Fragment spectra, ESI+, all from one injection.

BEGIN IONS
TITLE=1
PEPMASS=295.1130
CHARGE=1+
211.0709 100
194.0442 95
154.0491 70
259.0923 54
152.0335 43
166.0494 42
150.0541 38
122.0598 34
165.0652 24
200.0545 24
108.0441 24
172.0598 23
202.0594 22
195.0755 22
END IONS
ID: Ion C10H19N2O8+, likely [M+H]+ of C10H18N2O8; structure open. tR 0.2 min.
Possible structures for C10H18N2O8 [M+H]+ (probability): NC(=O)CC(NC(C=O)C(O)C(O)C(O)CO)C(=O)O (in silico) 0.15 | Fructose-asparagine, NC(=O)CC(NCC(=O)C(O)C(O)C(O)CO)C(=O)O 0.12 | NC(=O)CC(NCC1(O)OCC(O)C(O)C1O)C(=O)O 0.05 | something else 0.68
Annotated peaks: m/z 108.0441 C6H6NO+ | m/z 122.0598 C7H8NO+ | m/z 150.0541 C8H8NO2+ | m/z 152.0335 C7H6NO3+ | m/z 154.0491 C7H8NO3+ | m/z 165.0652 C8H9N2O2+ | m/z 166.0494 C8H8NO3+ | m/z 172.0598 C7H10NO4+ | m/z 194.0442 C9H8NO4+ | m/z 195.0755 C9H11N2O3+ | m/z 200.0545 C8H10NO5+ | m/z 211.0709 C9H11N2O4+ | m/z 259.0923 C10H15N2O6+

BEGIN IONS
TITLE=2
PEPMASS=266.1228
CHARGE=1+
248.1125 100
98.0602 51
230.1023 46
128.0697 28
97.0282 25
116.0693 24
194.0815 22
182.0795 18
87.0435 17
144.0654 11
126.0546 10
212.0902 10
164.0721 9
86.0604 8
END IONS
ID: Ion C10H20NO7+, likely [M+H]+ of C10H19NO7; structure open. Likely class: Carboxylic acids and derivatives. tR 0.3 min.
Possible structures for C10H19NO7 [M+H]+ (probability): 1-[(3-carboxypropyl)amino]-1-deoxy-fructofuranose, O=C(O)CCCNCC1(O)OC(CO)C(O)C1O 0.30 | O=C(O)CCCNCC1(O)OCC(O)C(O)C1O 0.09 | O=C(O)CCCNC1C(O)OC(CO)C(O)C1O 0.06 | O=C(O)CCCNCC(=O)C(O)C(O)C(O)CO 0.04 | O=C(O)CCCNCC1OC(O)(CO)C(O)C1O 0.03 | something else 0.48
Annotated peaks: m/z 86.0604 C4H8NO+ | m/z 87.0435 C4H7O2+ | m/z 97.0282 C5H5O2+ | m/z 98.0602 C5H8NO+ | m/z 116.0693 C5H10NO2+ | m/z 126.0546 C6H8NO2+ | m/z 128.0697 C6H10NO2+ | m/z 144.0654 C6H10NO3+ | m/z 182.0795 C9H12NO3+ | m/z 194.0815 C10H12NO3+ | m/z 212.0902 C10H14NO4+ | m/z 230.1023 C10H16NO5+ | m/z 248.1125 C10H18NO6+

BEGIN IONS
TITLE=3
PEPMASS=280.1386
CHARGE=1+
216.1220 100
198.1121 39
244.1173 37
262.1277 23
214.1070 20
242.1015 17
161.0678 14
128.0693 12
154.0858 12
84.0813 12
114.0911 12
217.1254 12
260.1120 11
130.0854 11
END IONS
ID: Ion C11H22NO7+, likely [M+H]+ of C11H21NO7; structure open. Likely class: Carboxylic acids and derivatives. tR 0.3 min.
Possible structures for C11H21NO7 [M+H]+ (probability): CC(C)C(NCC(=O)C(O)C(O)C(O)CO)C(=O)O 0.22 | N-(1-Deoxy-1-fructosyl)valine, CC(C)C(NCC1(O)OC(CO)C(O)C1O)C(=O)O 0.20 | N-(1-deoxy-fructopyranos-1-yl)-valine betaine, CC(C)C(NCC1(O)OCC(O)C(O)C1O)C(=O)O 0.19 | CC(C)C(NC(C=O)C(O)C(O)C(O)CO)C(=O)O 0.08 | something else 0.31
Annotated peaks: m/z 84.0813 C5H10N+ | m/z 114.0911 C6H12NO+ | m/z 128.0693 C6H10NO2+ | m/z 130.0854 C6H12NO2+ | m/z 154.0858 C8H12NO2+ | m/z 198.1121 C10H16NO3+ | m/z 214.1070 C10H16NO4+ | m/z 216.1220 C10H18NO4+ | m/z 244.1173 C11H18NO5+ | m/z 262.1277 C11H20NO6+

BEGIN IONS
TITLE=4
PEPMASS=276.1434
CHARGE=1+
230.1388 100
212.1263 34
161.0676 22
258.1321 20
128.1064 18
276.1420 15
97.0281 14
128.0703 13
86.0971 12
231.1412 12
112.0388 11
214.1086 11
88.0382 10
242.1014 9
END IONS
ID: Ion formula C12H22NO6+; adduct and structure open. Likely class: Carboxylic acids and derivatives. tR 0.4 min.
Annotated peaks: m/z 86.0971 C5H12N+ | m/z 88.0382 C3H6NO2+ | m/z 97.0281 C5H5O2+ | m/z 112.0388 C5H6NO2+ | m/z 128.0703 C6H10NO2+ | m/z 128.1064 C7H14NO+ | m/z 212.1263 C11H18NO3+ | m/z 230.1388 C11H20NO4+ | m/z 242.1014 C11H16NO5+ | m/z 258.1321 C12H20NO5+ | m/z 276.1420 C12H22NO6+ precursor

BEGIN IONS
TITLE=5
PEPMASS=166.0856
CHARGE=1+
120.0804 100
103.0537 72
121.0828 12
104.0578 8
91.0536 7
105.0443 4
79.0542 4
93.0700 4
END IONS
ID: Level 2: Phenylalanine | C9H11NO2 | [M+H]+ | NC(Cc1ccccc1)C(=O)O. tR 0.5 min.
Annotated peaks: m/z 79.0542 C6H7+ | m/z 91.0536 C7H7+ benzyl/tropylium | m/z 93.0700 C7H9+ | m/z 103.0537 C8H7+ | m/z 120.0804 C8H10N+ phenylalanine immonium

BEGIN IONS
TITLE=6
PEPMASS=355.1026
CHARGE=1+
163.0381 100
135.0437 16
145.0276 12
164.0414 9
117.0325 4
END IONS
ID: Putatively Chlorogenic Acid (C16H18O9, [M+H]+): O=C(C=Cc1ccc(O)c(O)c1)OC1CC(O)(C(=O)O)CC(O)C1O Could also be Cryptochlorogenic acid (O=C(C=Cc1ccc(O)c(O)c1)OC1C(O)CC(O)(C(=O)O)CC1O). tR 0.9 min.
Annotated peaks: m/z 117.0325 C8H5O+ | m/z 135.0437 C8H7O2+ | m/z 145.0276 C9H5O2+ | m/z 163.0381 C9H7O3+

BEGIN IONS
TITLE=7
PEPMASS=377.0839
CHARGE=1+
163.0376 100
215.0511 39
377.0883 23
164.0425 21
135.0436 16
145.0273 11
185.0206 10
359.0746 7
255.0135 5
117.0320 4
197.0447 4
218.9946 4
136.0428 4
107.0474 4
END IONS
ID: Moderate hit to Chlorogenic Acid, O=C(C=Cc1ccc(O)c(O)c1)OC1CC(O)(C(=O)O)CC(O)C1O; C16H18O9 as [M+Na]+. The formula is firmer than the structure. The isomer Cryptochlorogenic acid (O=C(C=Cc1ccc(O)c(O)c1)OC1C(O)CC(O)(C(=O)O)CC1O) fits about as well. tR 1.0 min.
Annotated peaks: m/z 117.0320 C8H5O+ | m/z 135.0436 C8H7O2+ | m/z 145.0273 C9H5O2+ | m/z 163.0376 C9H7O3+ | m/z 185.0206 C9H6NaO3+ | m/z 197.0447 C9H9O5+ | m/z 215.0511 C7H12NaO6+

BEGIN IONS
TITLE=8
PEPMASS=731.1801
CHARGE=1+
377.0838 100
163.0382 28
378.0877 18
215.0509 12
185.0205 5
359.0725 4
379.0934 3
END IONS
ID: Ion formula C32H36NaO18+; adduct and structure open. tR 1.0 min.
Annotated peaks: m/z 163.0382 C9H7O3+ | m/z 185.0205 C9H6NaO3+ | m/z 215.0509 C7H12NaO6+

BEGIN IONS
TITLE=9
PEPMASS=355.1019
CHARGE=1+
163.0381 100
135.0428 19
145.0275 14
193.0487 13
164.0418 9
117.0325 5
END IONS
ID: [M+H]+, C16H18O9, O=C(C=Cc1ccc(O)c(O)c1)OC1CC(O)(C(=O)O)CC(O)C1O, Chlorogenic Acid [level 2] The spectrum does not separate it from Cryptochlorogenic acid (O=C(C=Cc1ccc(O)c(O)c1)OC1C(O)CC(O)(C(=O)O)CC1O). tR 2.5 min.
Annotated peaks: m/z 117.0325 C8H5O+ | m/z 135.0428 C8H7O2+ | m/z 145.0275 C9H5O2+ | m/z 163.0381 C9H7O3+

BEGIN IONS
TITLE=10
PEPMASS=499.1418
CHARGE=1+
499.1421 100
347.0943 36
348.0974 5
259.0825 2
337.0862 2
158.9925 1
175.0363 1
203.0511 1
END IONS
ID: Ion C20H28NaO13+, likely [M+Na]+ of C20H28O13; structure open. Likely class: Organooxygen compounds. tR 3.0 min.
Annotated peaks: m/z 337.0862 C14H18NaO8+ | m/z 499.1421 C20H28NaO13+ precursor

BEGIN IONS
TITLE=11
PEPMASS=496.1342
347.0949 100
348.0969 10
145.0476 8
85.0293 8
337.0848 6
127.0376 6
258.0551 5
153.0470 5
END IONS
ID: Not annotated. tR 3.0 min.

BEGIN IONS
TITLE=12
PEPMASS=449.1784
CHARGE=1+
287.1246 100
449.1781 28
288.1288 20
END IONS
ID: Ion C21H30NaO9+, likely [M+Na]+ of C21H30O9; structure open. tR 3.8 min.
Annotated peaks: m/z 287.1246 C15H20NaO4+ | m/z 449.1781 C21H30NaO9+ precursor

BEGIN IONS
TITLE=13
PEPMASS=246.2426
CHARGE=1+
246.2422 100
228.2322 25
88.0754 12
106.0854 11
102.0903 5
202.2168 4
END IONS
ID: Ion formula C14H32NO2+; adduct and structure open. tR 5.1 min.
Annotated peaks: m/z 202.2168 C12H28NO+ | m/z 228.2322 C14H30NO+ | m/z 246.2422 C14H32NO2+ precursor

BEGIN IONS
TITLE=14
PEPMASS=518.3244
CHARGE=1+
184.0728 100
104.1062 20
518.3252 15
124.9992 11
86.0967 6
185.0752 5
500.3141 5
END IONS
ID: lysophosphatidylcholine; LPC 18:3; C26H48NO7P; [M+H]+. tR 6.5 min.
Annotated peaks: m/z 86.0967 C5H12N+ | m/z 104.1062 C5H14NO+ | m/z 124.9992 C2H6O4P+ | m/z 184.0728 C5H15NO4P+ | m/z 500.3141 C26H47NO6P+ | m/z 518.3252 C26H49NO7P+ precursor

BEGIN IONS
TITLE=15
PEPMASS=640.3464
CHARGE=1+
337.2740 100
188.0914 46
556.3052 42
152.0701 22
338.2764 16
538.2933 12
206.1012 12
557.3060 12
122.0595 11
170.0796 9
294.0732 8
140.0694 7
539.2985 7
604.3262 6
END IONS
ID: Ion C29H55NO12P+, likely [M+H]+ of C29H54NO12P; structure open. Likely class: Glycerophospholipids. tR 6.6 min.
Possible structures for C29H54NO12P [M+H]+ (probability): CCCCCC=CCC=CCCCCCCCC(=O)OCC(O)COP(=O)(O)OCCNCC1(O)OCC(O)C(O)C1O 0.44 | CCCCCC=CCC=CCCCCCCCC(=O)OC(CO)COP(=O)(O)OCCNCC1(O)OCC(O)C(O)C1O 0.27 | Hexosyl LPE 18:2, CCCCCC=CCC=CCCCCCCCC(=O)OC(CO)COP(=O)(O)OCCNC1OC(CO)C(O)C(O)C1O 0.06 | something else 0.23
Annotated peaks: m/z 122.0595 C7H8NO+ | m/z 140.0694 C7H10NO2+ | m/z 152.0701 C8H10NO2+ | m/z 170.0796 C8H12NO3+ | m/z 188.0914 C8H14NO4+ | m/z 206.1012 C8H16NO5+ | m/z 337.2740 C21H37O3+

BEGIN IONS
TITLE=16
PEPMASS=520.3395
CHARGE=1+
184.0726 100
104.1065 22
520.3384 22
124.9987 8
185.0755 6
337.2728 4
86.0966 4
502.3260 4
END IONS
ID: Fragments are those of a lysophosphatidylcholine. Mass fits LPC 18:2, C26H50NO7P, as [M+H]+. tR 6.8 min.
Annotated peaks: m/z 104.1065 C5H14NO+ | m/z 124.9987 C2H6O4P+ | m/z 184.0726 C5H15NO4P+ | m/z 337.2728 C21H37O3+ | m/z 520.3384 C26H51NO7P+ precursor

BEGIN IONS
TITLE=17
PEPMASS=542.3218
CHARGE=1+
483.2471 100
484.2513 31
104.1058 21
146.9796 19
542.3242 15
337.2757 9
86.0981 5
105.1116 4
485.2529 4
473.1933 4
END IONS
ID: Ion C26H50NNaO7P+, likely [M+Na]+ of C26H50NO7P; structure open. tR 6.8 min.
Annotated peaks: m/z 104.1058 C5H14NO+ | m/z 483.2471 C23H41NaO7P+ | m/z 542.3242 C26H50NNaO7P+ precursor

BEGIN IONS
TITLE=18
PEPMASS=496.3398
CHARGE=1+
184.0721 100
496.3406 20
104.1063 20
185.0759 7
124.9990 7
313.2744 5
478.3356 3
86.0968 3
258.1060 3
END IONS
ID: Level 3: LPC 16:0 | C24H50NO7P | [M+H]+. tR 7.0 min.
Annotated peaks: m/z 104.1063 C5H14NO+ | m/z 124.9990 C2H6O4P+ | m/z 184.0721 C5H15NO4P+ | m/z 496.3406 C24H51NO7P+ precursor

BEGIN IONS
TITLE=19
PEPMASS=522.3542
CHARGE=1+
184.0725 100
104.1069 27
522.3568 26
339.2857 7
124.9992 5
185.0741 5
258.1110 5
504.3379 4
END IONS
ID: Fragments are those of a lysophosphatidylcholine. Mass fits LPC 18:1, C26H52NO7P, as [M+H]+. Double-bond position and branching are not determined. tR 7.2 min.
Annotated peaks: m/z 104.1069 C5H14NO+ | m/z 124.9992 C2H6O4P+ | m/z 184.0725 C5H15NO4P+ | m/z 339.2857 C21H39O3+ | m/z 522.3568 C26H53NO7P+ precursor

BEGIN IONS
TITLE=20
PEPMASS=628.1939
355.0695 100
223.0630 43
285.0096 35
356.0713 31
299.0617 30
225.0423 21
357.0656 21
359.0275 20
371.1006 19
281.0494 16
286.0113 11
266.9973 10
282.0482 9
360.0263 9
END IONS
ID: No confident match or formula. tR 9.5 min.

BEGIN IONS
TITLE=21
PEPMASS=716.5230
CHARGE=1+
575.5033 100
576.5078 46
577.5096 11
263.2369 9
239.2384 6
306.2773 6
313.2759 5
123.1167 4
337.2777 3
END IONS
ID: Lipid: PE 34:2 (C39H74NO8P, [M+H]+). Only the total of carbons and double bonds is known. tR 9.6 min.
Annotated peaks: m/z 123.1167 C9H15+ | m/z 263.2369 C18H31O+ | m/z 306.2773 C20H36NO+ | m/z 575.5033 C37H67O4+

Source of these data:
Source given for the study: food metagenome
Acquired on: maXis
Sample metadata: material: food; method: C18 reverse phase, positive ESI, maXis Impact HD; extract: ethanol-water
Project: GFOP - Food - Plate1-26;28
